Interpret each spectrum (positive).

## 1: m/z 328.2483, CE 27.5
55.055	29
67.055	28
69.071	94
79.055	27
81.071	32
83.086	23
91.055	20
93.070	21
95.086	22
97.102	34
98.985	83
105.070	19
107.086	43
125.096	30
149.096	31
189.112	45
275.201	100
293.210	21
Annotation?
C18H34NO4+; most likely C18H30O4 as [M+NH4]+. No structure assigned. Estimated probability 0.93.
Assigned peaks: 275.201 = C18H27O2+ loss of 2 H2O + NH3 | 189.112 = C9H17O4+ | 149.096 = C10H13O+ | 125.096 = C8H13O+ | 107.086 = C8H11+ | 105.070 = C8H9+ | 97.102 = C7H13+ | 95.086 = C7H11+ | 93.070 = C7H9+ | 91.055 = C7H7+ | 83.086 = C6H11+ | 81.071 = C6H9+ | 79.055 = C6H7+ | 69.071 = C5H9+ | 67.055 = C5H7+ | 55.055 = C4H7+

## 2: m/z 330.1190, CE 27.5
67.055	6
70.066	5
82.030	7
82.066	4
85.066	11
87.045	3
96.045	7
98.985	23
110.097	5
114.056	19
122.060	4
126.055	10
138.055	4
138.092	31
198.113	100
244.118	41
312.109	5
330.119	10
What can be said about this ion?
C14H20NO8+; most likely C14H19NO8 as [M+H]+. No structure assigned. Estimated probability 0.84.
Assigned peaks: 330.119 = precursor | 312.109 = C14H18NO7+ loss of H2O | 244.118 = C11H18NO5+ loss of C3H2O3 | 198.113 = C10H16NO3+ | 138.092 = C8H12NO+ | 126.055 = C6H8NO2+ | 114.056 = C5H8NO2+ | 110.097 = C7H12N+ | 96.045 = C5H6NO+ | 85.066 = C5H9O+ | 82.030 = C4H4NO+ | 70.066 = C4H8N+ | 67.055 = C5H7+

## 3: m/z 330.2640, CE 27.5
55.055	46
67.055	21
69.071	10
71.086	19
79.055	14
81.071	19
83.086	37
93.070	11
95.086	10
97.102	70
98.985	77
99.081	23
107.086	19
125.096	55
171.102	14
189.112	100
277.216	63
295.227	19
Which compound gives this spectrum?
C18H36NO4+; most likely C18H32O4 as [M+NH4]+. No structure assigned. Estimated probability 0.97.
Assigned peaks: 295.227 = C18H31O3+ loss of H2O + NH3 | 277.216 = C18H29O2+ loss of 2 H2O + NH3 | 189.112 = C9H17O4+ | 171.102 = C9H15O3+ | 125.096 = C8H13O+ | 107.086 = C8H11+ | 99.081 = C6H11O+ | 97.102 = C7H13+ | 95.086 = C7H11+ | 93.070 = C7H9+ | 83.086 = C6H11+ | 81.071 = C6H9+ | 79.055 = C6H7+ | 71.086 = C5H11+ | 69.071 = C5H9+ | 67.055 = C5H7+ | 55.055 = C4H7+

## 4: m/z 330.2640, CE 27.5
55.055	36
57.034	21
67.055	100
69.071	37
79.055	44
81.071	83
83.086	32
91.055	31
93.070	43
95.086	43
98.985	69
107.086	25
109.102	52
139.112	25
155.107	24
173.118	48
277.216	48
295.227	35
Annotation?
C18H36NO4+; most likely C18H32O4 as [M+NH4]+. No structure assigned. Estimated probability 0.97.
Assigned peaks: 295.227 = C18H31O3+ loss of H2O + NH3 | 277.216 = C18H29O2+ loss of 2 H2O + NH3 | 173.118 = C9H17O3+ | 155.107 = C9H15O2+ | 139.112 = C9H15O+ | 109.102 = C8H13+ | 107.086 = C8H11+ | 95.086 = C7H11+ | 93.070 = C7H9+ | 91.055 = C7H7+ | 83.086 = C6H11+ | 81.071 = C6H9+ | 79.055 = C6H7+ | 69.071 = C5H9+ | 67.055 = C5H7+ | 57.034 = C3H5O+ | 55.055 = C4H7+

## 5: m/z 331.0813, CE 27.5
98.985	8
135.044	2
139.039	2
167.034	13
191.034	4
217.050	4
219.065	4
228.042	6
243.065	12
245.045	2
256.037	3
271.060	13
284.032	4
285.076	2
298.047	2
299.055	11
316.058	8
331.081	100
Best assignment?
The ion is C17H15O7+. Estimated probability 1.00.
Assigned peaks: 331.081 = precursor | 316.058 = C16H12O7+• | 299.055 = C16H11O6+ loss of CH4O | 298.047 = C16H10O6+• | 285.076 = C16H13O5+ loss of CH2O2 | 284.032 = C15H8O6+• | 271.060 = C15H11O5+ loss of C2H4O2 | 256.037 = C14H8O5+• | 245.045 = C13H9O5+ loss of C4H6O2 | 243.065 = C14H11O4+ loss of C3H4O3 | 228.042 = C13H8O4+• | 219.065 = C12H11O4+ | 217.050 = C12H9O4+ | 191.034 = C10H7O4+ | 167.034 = C8H7O4+ | 139.039 = C7H7O3+ | 135.044 = C8H7O2+

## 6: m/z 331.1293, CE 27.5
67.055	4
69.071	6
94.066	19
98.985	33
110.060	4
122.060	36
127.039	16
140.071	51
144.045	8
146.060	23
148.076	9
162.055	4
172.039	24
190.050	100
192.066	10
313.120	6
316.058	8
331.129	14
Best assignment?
Tentative composition C17H19N2O5+. Estimated probability 0.51.
Assigned peaks: 331.129 = precursor | 313.120 = C17H17N2O4+ loss of H2O | 192.066 = C10H10NO3+ | 190.050 = C10H8NO3+ | 172.039 = C10H6NO2+ | 148.076 = C9H10NO+ | 146.060 = C9H8NO+ | 144.045 = C9H6NO+ | 140.071 = C7H10NO2+ | 127.039 = C6H7O3+ | 122.060 = C7H8NO+ | 110.060 = C6H8NO+ | 94.066 = C6H8N+ | 69.071 = C5H9+

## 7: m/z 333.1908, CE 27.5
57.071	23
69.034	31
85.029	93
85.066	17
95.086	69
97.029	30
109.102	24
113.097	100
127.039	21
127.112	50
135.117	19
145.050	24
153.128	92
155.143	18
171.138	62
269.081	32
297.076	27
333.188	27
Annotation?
The ion is C16H29O7+. Estimated probability 1.00.
Assigned peaks: 333.188 = precursor | 171.138 = C10H19O2+ | 155.143 = C10H19O+ | 153.128 = C10H17O+ | 145.050 = C6H9O4+ | 135.117 = C10H15+ | 127.112 = C8H15O+ | 127.039 = C6H7O3+ | 113.097 = C7H13O+ | 109.102 = C8H13+ | 97.029 = C5H5O2+ | 95.086 = C7H11+ | 85.066 = C5H9O+ | 85.029 = C4H5O2+ | 69.034 = C4H5O+ | 57.071 = C4H9+

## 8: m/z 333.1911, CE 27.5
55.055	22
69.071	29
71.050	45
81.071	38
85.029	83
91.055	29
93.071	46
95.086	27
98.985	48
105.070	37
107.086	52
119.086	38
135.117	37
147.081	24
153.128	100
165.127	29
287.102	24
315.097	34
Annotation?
Formula only (level 4): C16H28O7, [M+H]+.
Assigned peaks: 165.127 = C11H17O+ | 153.128 = C10H17O+ | 147.081 = C10H11O+ | 135.117 = C10H15+ | 119.086 = C9H11+ | 107.086 = C8H11+ | 105.070 = C8H9+ | 95.086 = C7H11+ | 93.071 = C7H9+ | 91.055 = C7H7+ | 85.029 = C4H5O2+ | 81.071 = C6H9+ | 71.050 = C4H7O+ | 69.071 = C5H9+ | 55.055 = C4H7+

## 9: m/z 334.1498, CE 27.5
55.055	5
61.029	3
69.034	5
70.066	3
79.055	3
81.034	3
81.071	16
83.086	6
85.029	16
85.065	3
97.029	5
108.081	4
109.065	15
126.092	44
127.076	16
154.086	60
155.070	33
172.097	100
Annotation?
The ion is C14H24NO8+. Estimated probability 1.00.
Assigned peaks: 172.097 = C8H14NO3+ | 155.070 = C8H11O3+ | 154.086 = C8H12NO2+ | 127.076 = C7H11O2+ | 126.092 = C7H12NO+ | 109.065 = C7H9O+ | 97.029 = C5H5O2+ | 85.029 = C4H5O2+ | 83.086 = C6H11+ | 81.071 = C6H9+ | 69.034 = C4H5O+ | 55.055 = C4H7+

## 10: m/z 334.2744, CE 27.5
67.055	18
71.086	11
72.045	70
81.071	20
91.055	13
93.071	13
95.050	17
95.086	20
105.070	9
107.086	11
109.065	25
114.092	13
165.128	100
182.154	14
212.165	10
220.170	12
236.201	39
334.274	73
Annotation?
The ion is C21H36NO2+. Estimated probability 0.97.
Assigned peaks: 334.274 = precursor | 236.201 = C15H26NO+ loss of C6H10O | 220.170 = C14H22NO+ | 212.165 = C12H22NO2+ | 182.154 = C11H20NO+ | 165.128 = C11H17O+ | 114.092 = C6H12NO+ | 109.065 = C7H9O+ | 107.086 = C8H11+ | 105.070 = C8H9+ | 95.086 = C7H11+ | 95.050 = C6H7O+ | 93.071 = C7H9+ | 91.055 = C7H7+ | 81.071 = C6H9+ | 72.045 = C3H6NO+ | 71.086 = C5H11+ | 67.055 = C5H7+

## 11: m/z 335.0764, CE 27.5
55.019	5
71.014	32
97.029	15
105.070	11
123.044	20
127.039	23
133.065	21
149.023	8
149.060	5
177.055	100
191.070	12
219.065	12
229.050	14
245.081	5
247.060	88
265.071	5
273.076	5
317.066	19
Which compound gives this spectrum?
C16H15O8+; most likely C16H14O8 as [M+H]+. No structure assigned. Estimated probability 0.92.
Assigned peaks: 317.066 = C16H13O7+ loss of H2O | 273.076 = C15H13O5+ loss of CH2O3 | 265.071 = C13H13O6+ loss of C3H2O2 | 247.060 = C13H11O5+ loss of C3H4O3 | 245.081 = C14H13O4+ loss of C2H2O4 | 229.050 = C13H9O4+ | 219.065 = C12H11O4+ | 191.070 = C11H11O3+ | 177.055 = C10H9O3+ | 149.060 = C9H9O2+ | 149.023 = C8H5O3+ | 133.065 = C9H9O+ | 127.039 = C6H7O3+ | 123.044 = C7H7O2+ | 105.070 = C8H9+ | 97.029 = C5H5O2+ | 71.014 = C3H3O2+ | 55.019 = C3H3O+

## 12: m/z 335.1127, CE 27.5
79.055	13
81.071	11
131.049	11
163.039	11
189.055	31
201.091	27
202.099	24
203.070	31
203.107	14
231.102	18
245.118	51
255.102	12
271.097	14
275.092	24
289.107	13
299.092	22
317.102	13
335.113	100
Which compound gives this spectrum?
The ion is C17H19O7+. Estimated probability 0.99.
Assigned peaks: 335.113 = precursor | 317.102 = C17H17O6+ loss of H2O | 299.092 = C17H15O5+ loss of 2 H2O | 289.107 = C16H17O5+ loss of CH2O2 | 275.092 = C15H15O5+ loss of C2H4O2 | 271.097 = C16H15O4+ loss of CH2O2 + H2O | 255.102 = C16H15O3+ loss of CH4O4 | 245.118 = C15H17O3+ loss of C2H2O4 | 231.102 = C14H15O3+ | 203.107 = C13H15O2+ | 203.070 = C12H11O3+ | 202.099 = C13H14O2+• | 201.091 = C13H13O2+ | 189.055 = C11H9O3+ | 163.039 = C9H7O3+ | 131.049 = C9H7O+ | 81.071 = C6H9+ | 79.055 = C6H7+

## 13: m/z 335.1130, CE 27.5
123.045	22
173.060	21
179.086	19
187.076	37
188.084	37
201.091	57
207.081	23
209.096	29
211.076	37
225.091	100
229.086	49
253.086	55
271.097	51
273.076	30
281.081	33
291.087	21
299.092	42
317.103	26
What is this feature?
C17H19O7+; most likely C17H18O7 as [M+H]+. No structure assigned. Estimated probability 0.92.
Assigned peaks: 317.103 = C17H17O6+ loss of H2O | 299.092 = C17H15O5+ loss of 2 H2O | 291.087 = C15H15O6+ loss of C2H4O | 281.081 = C17H13O4+ loss of 3 H2O | 273.076 = C15H13O5+ loss of C2H6O2 | 271.097 = C16H15O4+ loss of CH2O2 + H2O | 253.086 = C16H13O3+ loss of CH6O4 | 229.086 = C14H13O3+ | 225.091 = C15H13O2+ | 211.076 = C14H11O2+ | 209.096 = C15H13O+ | 207.081 = C15H11O+ | 201.091 = C13H13O2+ | 188.084 = C12H12O2+• | 187.076 = C12H11O2+ | 179.086 = C14H11+ | 173.060 = C11H9O2+ | 123.045 = C7H7O2+

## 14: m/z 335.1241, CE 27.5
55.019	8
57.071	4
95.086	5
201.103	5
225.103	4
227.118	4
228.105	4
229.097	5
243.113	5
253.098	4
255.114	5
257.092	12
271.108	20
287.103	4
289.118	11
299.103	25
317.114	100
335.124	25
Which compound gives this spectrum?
The ion is C16H19N2O6+. Estimated probability 0.99.
Assigned peaks: 335.124 = precursor | 317.114 = C16H17N2O5+ loss of H2O | 299.103 = C16H15N2O4+ loss of 2 H2O | 289.118 = C15H17N2O4+ loss of CH2O2 | 287.103 = C15H15N2O4+ loss of CH4O2 | 271.108 = C15H15N2O3+ loss of CH2O2 + H2O | 257.092 = C14H13N2O3+ loss of C2H6O3 | 255.114 = C15H15N2O2+ loss of CH4O4 | 243.113 = C14H15N2O2+ loss of C2H4O4 | 229.097 = C13H13N2O2+ | 227.118 = C14H15N2O+ | 201.103 = C12H13N2O+ | 95.086 = C7H11+ | 57.071 = C4H9+ | 55.019 = C3H3O+

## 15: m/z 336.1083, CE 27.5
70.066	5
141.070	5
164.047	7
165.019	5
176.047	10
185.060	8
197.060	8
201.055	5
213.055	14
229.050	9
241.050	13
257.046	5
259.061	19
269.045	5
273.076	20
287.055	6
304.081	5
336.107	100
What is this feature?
C16H18NO7+; most likely C16H17NO7 as [M+H]+. No structure assigned. Estimated probability 0.72.
Assigned peaks: 336.107 = precursor | 304.081 = C15H14NO6+ loss of CH4O | 287.055 = C15H11O6+ loss of CH7NO | 273.076 = C15H13O5+ loss of CH5NO2 | 269.045 = C15H9O5+ loss of CH9NO2 | 259.061 = C14H11O5+ loss of C2H7NO2 | 257.046 = C14H9O5+ loss of C2H9NO2 | 241.050 = C14H9O4+ loss of C2H9NO3 | 229.050 = C13H9O4+ | 213.055 = C13H9O3+ | 201.055 = C12H9O3+ | 197.060 = C13H9O2+ | 185.060 = C12H9O2+ | 176.047 = C10H8O3+• | 165.019 = C8H5O4+ | 164.047 = C9H8O3+• | 141.070 = C11H9+ | 70.066 = C4H8N+

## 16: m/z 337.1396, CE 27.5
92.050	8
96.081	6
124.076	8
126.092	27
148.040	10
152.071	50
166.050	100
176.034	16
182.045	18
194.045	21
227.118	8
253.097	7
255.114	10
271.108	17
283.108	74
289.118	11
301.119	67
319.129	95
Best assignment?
C16H21N2O6+; most likely C16H20N2O6 as [M+H]+. No structure assigned. Estimated probability 0.99.
Assigned peaks: 319.129 = C16H19N2O5+ loss of H2O | 301.119 = C16H17N2O4+ loss of 2 H2O | 289.118 = C15H17N2O4+ loss of CH4O2 | 283.108 = C16H15N2O3+ loss of 3 H2O | 271.108 = C15H15N2O3+ loss of CH6O3 | 255.114 = C15H15N2O2+ loss of CH6O4 | 253.097 = C15H13N2O2+ loss of CH8O4 | 227.118 = C14H15N2O+ | 194.045 = C9H8NO4+ | 182.045 = C8H8NO4+ | 176.034 = C9H6NO3+ | 166.050 = C8H8NO3+ | 152.071 = C8H10NO2+ | 148.040 = C8H6NO2+ | 126.092 = C7H12NO+ | 124.076 = C7H10NO+ | 96.081 = C6H10N+ | 92.050 = C6H6N+

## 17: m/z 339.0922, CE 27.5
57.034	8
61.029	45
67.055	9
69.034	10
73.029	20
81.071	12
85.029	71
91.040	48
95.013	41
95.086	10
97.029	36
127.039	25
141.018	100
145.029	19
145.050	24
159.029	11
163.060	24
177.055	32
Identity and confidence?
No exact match. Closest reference: Melibiose, OCC1OC(OCC2OC(O)C(O)C(O)C2O)C(O)C(O)C1O ([M+H-H2O]+ 325.1129), shifted by +13.9793 (+O -H2). Ion formula C12H19O11+. The scaffold is a hypothesis. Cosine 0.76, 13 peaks.
Assigned peaks: 163.060 = C6H11O5+ | 159.029 = C6H7O5+ | 145.050 = C6H9O4+ | 141.018 = C6H5O4+ | 127.039 = C6H7O3+ | 97.029 = C5H5O2+ | 95.013 = C5H3O2+ | 91.040 = C3H7O3+ | 85.029 = C4H5O2+ | 73.029 = C3H5O2+ | 69.034 = C4H5O+ | 61.029 = C2H5O2+ | 57.034 = C3H5O+

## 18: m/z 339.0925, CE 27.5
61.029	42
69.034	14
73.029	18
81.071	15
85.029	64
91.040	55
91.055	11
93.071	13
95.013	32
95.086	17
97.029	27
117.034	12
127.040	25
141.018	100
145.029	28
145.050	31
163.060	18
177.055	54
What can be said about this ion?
The ion is C12H19O11+. Estimated probability 1.00.
Assigned peaks: 177.055 = C10H9O3+ | 163.060 = C6H11O5+ | 145.050 = C6H9O4+ | 145.029 = C9H5O2+ | 141.018 = C6H5O4+ | 127.040 = C6H7O3+ | 117.034 = C8H5O+ | 97.029 = C5H5O2+ | 95.086 = C7H11+ | 95.013 = C5H3O2+ | 93.071 = C7H9+ | 91.055 = C7H7+ | 91.040 = C3H7O3+ | 85.029 = C4H5O2+ | 81.071 = C6H9+ | 73.029 = C3H5O2+ | 69.034 = C4H5O+ | 61.029 = C2H5O2+

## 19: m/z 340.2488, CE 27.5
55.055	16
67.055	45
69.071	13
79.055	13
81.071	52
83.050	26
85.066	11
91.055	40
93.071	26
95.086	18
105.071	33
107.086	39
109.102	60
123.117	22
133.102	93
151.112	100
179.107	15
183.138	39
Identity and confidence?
C19H34NO4+; most likely C19H30O4 as [M+NH4]+. No structure assigned. Estimated probability 0.96.
Assigned peaks: 183.138 = C11H19O2+ | 179.107 = C11H15O2+ | 151.112 = C10H15O+ | 133.102 = C10H13+ | 123.117 = C9H15+ | 109.102 = C8H13+ | 107.086 = C8H11+ | 105.071 = C8H9+ | 95.086 = C7H11+ | 93.071 = C7H9+ | 91.055 = C7H7+ | 85.066 = C5H9O+ | 83.050 = C5H7O+ | 81.071 = C6H9+ | 79.055 = C6H7+ | 69.071 = C5H9+ | 67.055 = C5H7+ | 55.055 = C4H7+

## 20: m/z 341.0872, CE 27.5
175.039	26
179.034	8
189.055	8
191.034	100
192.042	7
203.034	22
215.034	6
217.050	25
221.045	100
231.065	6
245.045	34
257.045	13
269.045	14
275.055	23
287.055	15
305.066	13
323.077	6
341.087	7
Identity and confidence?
C15H17O9+; most likely C15H16O9 as [M+H]+. No structure assigned. Estimated probability 0.98.
Assigned peaks: 341.087 = precursor | 323.077 = C15H15O8+ loss of H2O | 305.066 = C15H13O7+ loss of 2 H2O | 287.055 = C15H11O6+ loss of 3 H2O | 275.055 = C14H11O6+ loss of CH6O3 | 269.045 = C15H9O5+ loss of H8O4 | 257.045 = C14H9O5+ loss of CH8O4 | 245.045 = C13H9O5+ loss of C2H8O4 | 231.065 = C13H11O4+ | 221.045 = C11H9O5+ | 217.050 = C12H9O4+ | 215.034 = C12H7O4+ | 203.034 = C11H7O4+ | 191.034 = C10H7O4+ | 189.055 = C11H9O3+ | 179.034 = C9H7O4+ | 175.039 = C10H7O3+
Chance of each structure for C15H16O9 [M+H]+: O=c1ccoc2cc(O)c(C3OC(CO)C(O)C(O)C3O)c(O)c12 7% | O=c1ccoc2c(C3OC(CO)C(O)C(O)C3O)c(O)cc(O)c12 4% | 6-c-beta-d-glucopyranosyl-5,7-dihydroxycoumarin, O=c1ccc2c(O)c(C3OC(CO)C(O)C(O)C3O)c(O)cc2o1 4% | something else 85%

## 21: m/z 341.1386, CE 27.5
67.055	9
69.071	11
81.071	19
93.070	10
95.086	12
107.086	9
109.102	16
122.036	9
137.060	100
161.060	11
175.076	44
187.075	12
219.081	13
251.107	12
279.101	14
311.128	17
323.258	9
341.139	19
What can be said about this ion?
The ion is C20H21O5+. Estimated probability 1.00.
Assigned peaks: 341.139 = precursor | 311.128 = C19H19O4+ loss of CH2O | 279.101 = C18H15O3+ loss of C2H6O2 | 251.107 = C17H15O2+ loss of C3H6O3 | 219.081 = C16H11O+ | 187.075 = C12H11O2+ | 175.076 = C11H11O2+ | 161.060 = C10H9O2+ | 137.060 = C8H9O2+ | 109.102 = C8H13+ | 107.086 = C8H11+ | 95.086 = C7H11+ | 93.070 = C7H9+ | 81.071 = C6H9+ | 69.071 = C5H9+ | 67.055 = C5H7+

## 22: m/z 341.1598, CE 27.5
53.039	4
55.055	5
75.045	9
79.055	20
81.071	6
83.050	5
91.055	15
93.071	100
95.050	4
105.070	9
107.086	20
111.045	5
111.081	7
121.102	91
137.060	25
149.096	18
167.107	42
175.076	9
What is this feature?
The ion is C17H25O7+. Estimated probability 0.98.
Assigned peaks: 175.076 = C11H11O2+ | 167.107 = C10H15O2+ | 149.096 = C10H13O+ | 137.060 = C8H9O2+ | 121.102 = C9H13+ | 111.081 = C7H11O+ | 111.045 = C6H7O2+ | 107.086 = C8H11+ | 105.070 = C8H9+ | 95.050 = C6H7O+ | 93.071 = C7H9+ | 91.055 = C7H7+ | 83.050 = C5H7O+ | 81.071 = C6H9+ | 79.055 = C6H7+ | 75.045 = C3H7O2+ | 55.055 = C4H7+ | 53.039 = C4H5+

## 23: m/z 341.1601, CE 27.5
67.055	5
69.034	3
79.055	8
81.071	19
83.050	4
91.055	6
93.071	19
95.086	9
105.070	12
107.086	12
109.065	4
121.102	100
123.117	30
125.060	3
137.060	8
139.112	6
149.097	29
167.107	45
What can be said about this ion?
The ion is C17H25O7+. Estimated probability 0.98.
Assigned peaks: 167.107 = C10H15O2+ | 149.097 = C10H13O+ | 139.112 = C9H15O+ | 137.060 = C8H9O2+ | 123.117 = C9H15+ | 121.102 = C9H13+ | 107.086 = C8H11+ | 105.070 = C8H9+ | 95.086 = C7H11+ | 93.071 = C7H9+ | 91.055 = C7H7+ | 83.050 = C5H7O+ | 81.071 = C6H9+ | 79.055 = C6H7+ | 67.055 = C5H7+

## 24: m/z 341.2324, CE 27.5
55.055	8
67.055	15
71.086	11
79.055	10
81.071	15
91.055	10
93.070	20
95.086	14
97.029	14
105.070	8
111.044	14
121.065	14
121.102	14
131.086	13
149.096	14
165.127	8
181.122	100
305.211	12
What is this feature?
The ion is C19H33O5+. Estimated probability 0.97.
Assigned peaks: 305.211 = C19H29O3+ loss of 2 H2O | 181.122 = C11H17O2+ | 165.127 = C11H17O+ | 149.096 = C10H13O+ | 131.086 = C10H11+ | 121.102 = C9H13+ | 121.065 = C8H9O+ | 111.044 = C6H7O2+ | 105.070 = C8H9+ | 97.029 = C5H5O2+ | 95.086 = C7H11+ | 93.070 = C7H9+ | 91.055 = C7H7+ | 81.071 = C6H9+ | 79.055 = C6H7+ | 71.086 = C5H11+ | 67.055 = C5H7+ | 55.055 = C4H7+

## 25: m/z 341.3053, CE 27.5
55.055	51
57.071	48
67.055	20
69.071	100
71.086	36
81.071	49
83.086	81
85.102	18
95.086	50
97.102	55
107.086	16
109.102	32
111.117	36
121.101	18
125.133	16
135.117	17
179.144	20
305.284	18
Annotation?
The ion is C21H41O3+. Estimated probability 1.00.
Assigned peaks: 305.284 = C21H37O+ loss of 2 H2O | 179.144 = C12H19O+ | 135.117 = C10H15+ | 125.133 = C9H17+ | 121.101 = C9H13+ | 111.117 = C8H15+ | 109.102 = C8H13+ | 107.086 = C8H11+ | 97.102 = C7H13+ | 95.086 = C7H11+ | 85.102 = C6H13+ | 83.086 = C6H11+ | 81.071 = C6H9+ | 71.086 = C5H11+ | 69.071 = C5H9+ | 67.055 = C5H7+ | 57.071 = C4H9+ | 55.055 = C4H7+

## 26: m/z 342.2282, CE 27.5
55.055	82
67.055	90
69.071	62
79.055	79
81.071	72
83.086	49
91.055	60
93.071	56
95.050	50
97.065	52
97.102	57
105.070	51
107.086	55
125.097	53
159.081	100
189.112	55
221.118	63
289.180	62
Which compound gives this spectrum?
The ion is C18H32NO5+. Estimated probability 0.99.
Assigned peaks: 289.180 = C18H25O3+ loss of 2 H2O + NH3 | 189.112 = C9H17O4+ | 159.081 = C11H11O+ | 125.097 = C8H13O+ | 107.086 = C8H11+ | 105.070 = C8H9+ | 97.102 = C7H13+ | 97.065 = C6H9O+ | 95.050 = C6H7O+ | 93.071 = C7H9+ | 91.055 = C7H7+ | 83.086 = C6H11+ | 81.071 = C6H9+ | 79.055 = C6H7+ | 69.071 = C5H9+ | 67.055 = C5H7+ | 55.055 = C4H7+

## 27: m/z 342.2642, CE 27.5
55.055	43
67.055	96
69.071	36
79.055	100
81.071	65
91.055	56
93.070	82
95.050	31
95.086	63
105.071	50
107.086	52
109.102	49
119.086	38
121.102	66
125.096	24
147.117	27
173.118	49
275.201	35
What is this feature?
C19H36NO4+; most likely C19H32O4 as [M+NH4]+. No structure assigned. Estimated probability 0.90.
Assigned peaks: 275.201 = C18H27O2+ loss of CH9NO2 | 173.118 = C9H17O3+ | 147.117 = C11H15+ | 125.096 = C8H13O+ | 121.102 = C9H13+ | 119.086 = C9H11+ | 109.102 = C8H13+ | 107.086 = C8H11+ | 105.071 = C8H9+ | 95.086 = C7H11+ | 95.050 = C6H7O+ | 93.070 = C7H9+ | 91.055 = C7H7+ | 81.071 = C6H9+ | 79.055 = C6H7+ | 69.071 = C5H9+ | 67.055 = C5H7+ | 55.055 = C4H7+

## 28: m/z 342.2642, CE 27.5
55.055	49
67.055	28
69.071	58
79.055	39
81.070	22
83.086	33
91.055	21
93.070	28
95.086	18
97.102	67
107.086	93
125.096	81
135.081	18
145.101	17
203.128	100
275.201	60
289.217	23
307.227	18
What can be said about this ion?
C19H36NO4+; most likely C19H32O4 as [M+NH4]+. No structure assigned. Estimated probability 0.94.
Assigned peaks: 307.227 = C19H31O3+ loss of H2O + NH3 | 289.217 = C19H29O2+ loss of 2 H2O + NH3 | 275.201 = C18H27O2+ loss of CH9NO2 | 203.128 = C10H19O4+ | 145.101 = C11H13+ | 135.081 = C9H11O+ | 125.096 = C8H13O+ | 107.086 = C8H11+ | 97.102 = C7H13+ | 95.086 = C7H11+ | 93.070 = C7H9+ | 91.055 = C7H7+ | 83.086 = C6H11+ | 81.070 = C6H9+ | 79.055 = C6H7+ | 69.071 = C5H9+ | 67.055 = C5H7+ | 55.055 = C4H7+

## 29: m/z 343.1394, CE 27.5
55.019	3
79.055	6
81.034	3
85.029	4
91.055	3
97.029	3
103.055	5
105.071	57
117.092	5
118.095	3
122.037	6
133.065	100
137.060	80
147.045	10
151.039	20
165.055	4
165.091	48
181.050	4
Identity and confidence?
The ion is C16H23O8+. Estimated probability 0.98.
Assigned peaks: 165.091 = C10H13O2+ | 165.055 = C9H9O3+ | 151.039 = C8H7O3+ | 147.045 = C9H7O2+ | 137.060 = C8H9O2+ | 133.065 = C9H9O+ | 117.092 = C6H13O2+ | 105.071 = C8H9+ | 103.055 = C8H7+ | 79.055 = C6H7+
